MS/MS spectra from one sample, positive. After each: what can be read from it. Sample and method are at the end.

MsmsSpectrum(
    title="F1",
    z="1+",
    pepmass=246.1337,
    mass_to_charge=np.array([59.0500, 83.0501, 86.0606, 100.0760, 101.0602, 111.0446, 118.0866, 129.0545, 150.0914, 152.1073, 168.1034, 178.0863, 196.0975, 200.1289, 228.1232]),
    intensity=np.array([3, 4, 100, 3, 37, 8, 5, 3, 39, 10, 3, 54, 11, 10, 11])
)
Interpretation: C11H20NO5+; most likely C11H19NO5 as [M+H]+. No structure assigned. (p = 0.99). RT = 2.8 min.
Possible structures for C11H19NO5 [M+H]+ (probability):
  6-[(4-methoxy-4-oxobutyl)amino]-6-oxohexanoic acid, COC(=O)CCCNC(=O)CCCCC(=O)O: 0.17
  not listed: 0.83
Fragment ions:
  83.0501 = C5H7O+
  86.0606 = C4H8NO+
  101.0602 = C5H9O2+
  111.0446 = C6H7O2+
  118.0866 = C5H12NO2+
  150.0914 = C9H12NO+ (C2H8O4 lost)
  152.1073 = C9H14NO+ (C2H6O4 lost)
  178.0863 = C10H12NO2+ (CH8O3 lost)
  196.0975 = C10H14NO3+ (CH6O2 lost)
  200.1289 = C10H18NO3+ (CH2O2 lost)
  228.1232 = C11H18NO4+ (H2O lost)

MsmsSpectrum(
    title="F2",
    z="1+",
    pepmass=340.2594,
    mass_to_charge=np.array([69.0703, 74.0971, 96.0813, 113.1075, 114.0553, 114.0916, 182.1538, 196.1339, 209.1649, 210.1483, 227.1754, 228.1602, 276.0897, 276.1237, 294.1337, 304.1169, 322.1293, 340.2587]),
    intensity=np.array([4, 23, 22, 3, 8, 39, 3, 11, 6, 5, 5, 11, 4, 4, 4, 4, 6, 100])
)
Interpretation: Best ion formula, uncertain: C18H34N3O3+. (p = 0.79). RT = 2.9 min.
Possible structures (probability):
  6-[6-(6-aminohexanoylamino)hexanoylamino]hexanoic acid, NCCCCCC(=O)NCCCCCC(=O)NCCCCCC(=O)O as [M+H-H2O]+: 0.18
  O=C1CCCCCNC(=O)CCCCCNC(=O)CCCCCN1 as [M+H]+: 0.16
  not listed: 0.66
Fragment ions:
  69.0703 = C5H9+
  74.0971 = C4H12N+
  96.0813 = C6H10N+
  113.1075 = C6H13N2+
  114.0553 = C5H8NO2+
  114.0916 = C6H12NO+
  182.1538 = C11H20NO+
  196.1339 = C11H18NO2+
  209.1649 = C12H21N2O+
  227.1754 = C12H23N2O2+
  228.1602 = C12H22NO3+
  340.2587 = precursor

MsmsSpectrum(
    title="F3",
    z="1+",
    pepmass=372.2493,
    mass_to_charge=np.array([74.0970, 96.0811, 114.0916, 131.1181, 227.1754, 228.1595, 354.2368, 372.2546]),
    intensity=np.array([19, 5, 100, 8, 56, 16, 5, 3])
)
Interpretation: C18H34N3O5+; most likely C18H33N3O5 as [M+H]+. No structure assigned. (p = 0.85). RT = 3.1 min.
Fragment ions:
  74.0970 = C4H12N+
  96.0811 = C6H10N+
  114.0916 = C6H12NO+
  131.1181 = C6H15N2O+
  227.1754 = C12H23N2O2+
  228.1595 = C12H22NO3+
  372.2546 = precursor

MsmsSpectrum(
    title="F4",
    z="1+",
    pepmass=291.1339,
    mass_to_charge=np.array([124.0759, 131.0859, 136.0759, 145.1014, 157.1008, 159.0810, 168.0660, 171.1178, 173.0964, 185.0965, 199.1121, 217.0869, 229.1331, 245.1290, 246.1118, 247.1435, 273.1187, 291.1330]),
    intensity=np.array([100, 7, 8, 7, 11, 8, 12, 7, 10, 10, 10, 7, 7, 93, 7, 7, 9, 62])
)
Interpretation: C15H19N2O4+; most likely C15H18N2O4 as [M+H]+. No structure assigned. (p = 0.75). RT = 3.4 min.
Fragment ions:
  124.0759 = C7H10NO+
  131.0859 = C10H11+
  136.0759 = C8H10NO+
  145.1014 = C11H13+
  157.1008 = C12H13+
  159.0810 = C11H11O+
  168.0660 = C8H10NO3+
  171.1178 = C13H15+
  173.0964 = C12H13O+
  185.0965 = C13H13O+
  199.1121 = C14H15O+ (CH4N2O3 lost)
  217.0869 = C13H13O3+ (C2H6N2O lost)
  245.1290 = C14H17N2O2+ (CH2O2 lost)
  291.1330 = precursor

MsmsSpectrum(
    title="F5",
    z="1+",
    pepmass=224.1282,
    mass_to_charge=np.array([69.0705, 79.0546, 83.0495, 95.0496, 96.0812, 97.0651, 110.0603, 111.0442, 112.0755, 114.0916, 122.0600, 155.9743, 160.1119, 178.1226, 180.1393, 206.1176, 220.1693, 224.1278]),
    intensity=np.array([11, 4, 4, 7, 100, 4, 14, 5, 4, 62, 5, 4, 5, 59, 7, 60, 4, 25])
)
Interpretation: Ion formula C12H18NO3+; adduct and structure open. (p = 1.00). RT = 3.4 min.
Fragment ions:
  69.0705 = C5H9+
  95.0496 = C6H7O+
  96.0812 = C6H10N+
  110.0603 = C6H8NO+
  111.0442 = C6H7O2+
  114.0916 = C6H12NO+
  122.0600 = C7H8NO+
  160.1119 = C11H14N+ (CH2O2 + H2O lost)
  178.1226 = C11H16NO+ (CH2O2 lost)
  180.1393 = C11H18NO+ (CO2 lost)
  206.1176 = C12H16NO2+ (H2O lost)
  224.1278 = precursor

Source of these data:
Source given for the study: environmental samples
Acquired on: Q Exactive HF
Preparation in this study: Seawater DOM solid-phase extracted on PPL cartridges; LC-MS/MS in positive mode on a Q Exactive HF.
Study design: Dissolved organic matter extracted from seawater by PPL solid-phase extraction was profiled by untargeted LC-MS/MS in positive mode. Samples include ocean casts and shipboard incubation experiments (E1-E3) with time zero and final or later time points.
Run details: setting: incubation experiment E1; material: seawater dissolved organic matter; method: LC-MS/MS positive mode, Q Exactive HF; extract: PPL solid-phase extraction
Project: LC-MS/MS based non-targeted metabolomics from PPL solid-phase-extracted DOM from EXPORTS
